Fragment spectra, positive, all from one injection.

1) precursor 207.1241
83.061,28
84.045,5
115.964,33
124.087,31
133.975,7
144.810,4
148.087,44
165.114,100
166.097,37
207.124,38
Ion formula C10H15N4O+; adduct and structure open. Estimated probability 0.95. tR 11.7 min.
Assigned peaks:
- 207.124 = C10H15N4O+ precursor
- 166.097 = C8H12N3O+ (C2H3N lost)
- 165.114 = C8H13N4+ (C2H2O lost)
- 148.087 = C8H10N3+ (C2H5NO lost)
- 124.087 = C6H10N3+ (C4H5NO lost)
- 84.045 = C4H6NO+
- 83.061 = C4H7N2+

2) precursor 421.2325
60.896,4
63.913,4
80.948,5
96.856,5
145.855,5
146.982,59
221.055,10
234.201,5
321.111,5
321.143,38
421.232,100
Likely formula C18H39O7P ([M+Na]+, ion C18H39NaO7P+). Likely class: Organic phosphoric acids and derivatives. Estimated probability 0.96. tR 6.5 min.
Candidates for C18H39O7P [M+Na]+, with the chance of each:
- Tri(butoxyethyl)phosphate, CCCCOCCOP(=O)(OCCOCCCC)OCCOCCCC, p=17%
- not listed, p=83%
Assigned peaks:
- 421.232 = C18H39NaO7P+ precursor
- 321.143 = C12H27NaO6P+
- 221.055 = C6H15NaO5P+
- 146.982 = C2H5NaO4P+

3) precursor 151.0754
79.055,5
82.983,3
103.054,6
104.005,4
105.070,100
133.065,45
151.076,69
Likely formula C9H10O2 ([M+H]+, ion C9H11O2+). Estimated probability 0.95. tR 6.1 min.
Candidates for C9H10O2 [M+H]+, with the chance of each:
- Hydrocinnamic acid, O=C(O)CCc1ccccc1, p=30%
- CC(=O)c1cc(C)ccc1O, p=5%
- not listed, p=65%
Assigned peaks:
- 151.076 = C9H11O2+ precursor
- 133.065 = C9H9O+ (H2O lost)
- 105.070 = C8H9+ (CH2O2 lost)
- 103.054 = C8H7+ (CH4O2 lost)
- 79.055 = C6H7+ (C3H4O2 lost)

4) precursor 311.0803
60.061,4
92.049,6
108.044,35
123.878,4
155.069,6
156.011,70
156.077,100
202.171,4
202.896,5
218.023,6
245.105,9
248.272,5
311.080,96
C12H14N4O4S, seen as [M+H]+. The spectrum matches Sulfadimethoxine, COc1cc(NS(=O)(=O)c2ccc(N)cc2)nc(OC)n1 (MSI level 2). The isomer Sulfadoxine (COc1ncnc(NS(=O)(=O)c2ccc(N)cc2)c1OC) fits about as well. Compound class: Benzenoids / Benzene and substituted derivatives. tR 3.7 min.
Assigned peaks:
- 311.080 = C12H15N4O4S+ precursor
- 218.023 = C6H8N3O4S+ (C6H7N lost)
- 156.077 = C6H10N3O2+
- 156.011 = C6H6NO2S+
- 108.044 = C6H6NO+
- 92.049 = C6H6N+

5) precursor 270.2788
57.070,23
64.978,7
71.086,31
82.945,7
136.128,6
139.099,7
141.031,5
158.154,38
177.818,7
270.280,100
Likely formula C17H35NO ([M+H]+, ion C17H36NO+). Estimated probability 0.94. tR 7.9 min.
Candidates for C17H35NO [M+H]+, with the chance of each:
- N,N-bis(2-ethylhexyl)formamide, CCCCC(CC)CN(C=O)CC(CC)CCCC, p=28%
- N,N-dioctylformamide, CCCCCCCCN(C=O)CCCCCCCC, p=6%
- N-octylnonanamide, CCCCCCCCNC(=O)CCCCCCCC, p=4%
- not listed, p=62%
Assigned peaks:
- 270.280 = C17H36NO+ precursor
- 158.154 = C9H20NO+
- 71.086 = C5H11+
- 57.070 = C4H9+

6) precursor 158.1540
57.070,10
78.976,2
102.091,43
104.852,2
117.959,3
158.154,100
Likely formula C9H19NO ([M+H]+, ion C9H20NO+). Estimated probability 0.97. tR 4.6 min.
Assigned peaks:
- 158.154 = C9H20NO+ precursor
- 102.091 = C5H12NO+ (C4H8 lost)
- 57.070 = C4H9+

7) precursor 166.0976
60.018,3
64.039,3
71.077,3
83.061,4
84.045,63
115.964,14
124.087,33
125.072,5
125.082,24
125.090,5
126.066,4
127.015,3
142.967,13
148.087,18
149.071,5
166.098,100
Ion formula C8H12N3O+; adduct and structure open. Estimated probability 1.00. tR 11.7 min.
Assigned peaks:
- 166.098 = C8H12N3O+ precursor
- 149.071 = C8H9N2O+ (NH3 lost)
- 148.087 = C8H10N3+ (H2O lost)
- 126.066 = C5H8N3O+ (C3H4 lost)
- 124.087 = C6H10N3+ (C2H2O lost)
- 84.045 = C4H6NO+ (C4H6N2 lost)
- 83.061 = C4H7N2+ (C4H5NO lost)

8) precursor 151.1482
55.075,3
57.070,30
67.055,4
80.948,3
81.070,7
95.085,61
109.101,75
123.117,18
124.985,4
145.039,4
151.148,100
Ion formula C11H19+; adduct and structure open. Estimated probability 1.00. tR 4.8 min.
Assigned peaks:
- 151.148 = C11H19+ precursor
- 123.117 = C9H15+ (C2H4 lost)
- 109.101 = C8H13+ (C3H6 lost)
- 95.085 = C7H11+ (C4H8 lost)
- 81.070 = C6H9+ (C5H10 lost)
- 67.055 = C5H7+ (C6H12 lost)
- 57.070 = C4H9+ (C7H10 lost)

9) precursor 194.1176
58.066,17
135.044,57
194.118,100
Likely formula C11H15NO2 ([M+H]+, ion C11H16NO2+). Estimated probability 0.94. tR 0.5 min.
Candidates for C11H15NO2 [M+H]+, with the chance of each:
- 1,3-Benzodioxolylbutanamine, CCC(N)Cc1ccc2c(c1)OCO2, p=11%
- CNC(C)Cc1cccc(C(=O)O)c1 (in silico), p=7%
- 3-[[ethyl(methyl)amino]methyl]benzoic acid, CCN(C)Cc1cccc(C(=O)O)c1, p=6%
- not listed, p=76%
Assigned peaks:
- 194.118 = C11H16NO2+ precursor
- 135.044 = C8H7O2+ (C3H9N lost)
- 58.066 = C3H8N+

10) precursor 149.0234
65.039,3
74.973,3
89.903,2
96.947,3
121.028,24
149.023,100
Ion formula C8H5O3+; adduct and structure open. Estimated probability 0.99. tR 6.7 min.
Assigned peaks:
- 149.023 = C8H5O3+ precursor
- 121.028 = C7H5O2+ (CO lost)
- 65.039 = C5H5+ (C3O3 lost)

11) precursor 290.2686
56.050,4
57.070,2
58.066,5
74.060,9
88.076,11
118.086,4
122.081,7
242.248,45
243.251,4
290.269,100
Likely formula C16H35NO3 ([M+H]+, ion C16H36NO3+). Likely class: Organonitrogen compounds. Estimated probability 0.90. tR 5.1 min.
Candidates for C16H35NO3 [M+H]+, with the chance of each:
- N,N-bis(2-hydroxyethyl)dodecan-1-amine oxide, CCCCCCCCCCCC[N+]([O-])(CCO)CCO, p=49%
- not listed, p=51%
Assigned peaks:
- 290.269 = C16H36NO3+ precursor
- 242.248 = C15H32NO+ (CH4O2 lost)
- 122.081 = C4H12NO3+
- 118.086 = C5H12NO2+
- 88.076 = C4H10NO+
- 74.060 = C3H8NO+
- 58.066 = C3H8N+
- 57.070 = C4H9+
- 56.050 = C3H6N+

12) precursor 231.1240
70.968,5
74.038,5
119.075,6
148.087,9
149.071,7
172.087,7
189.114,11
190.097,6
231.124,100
Ion formula C12H15N4O+; adduct and structure open. Estimated probability 0.97. tR 11.7 min.
Assigned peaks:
- 231.124 = C12H15N4O+ precursor
- 190.097 = C10H12N3O+ (C2H3N lost)
- 189.114 = C10H13N4+ (C2H2O lost)
- 172.087 = C10H10N3+ (C2H5NO lost)
- 149.071 = C8H9N2O+ (C4H6N2 lost)
- 148.087 = C8H10N3+ (C4H5NO lost)

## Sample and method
Mass spectrometer: Q Exactive
This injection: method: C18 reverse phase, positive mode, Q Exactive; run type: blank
Data set: ONR Primary - Stool
Keywords: GNPS, stool, sleep, metabolomics
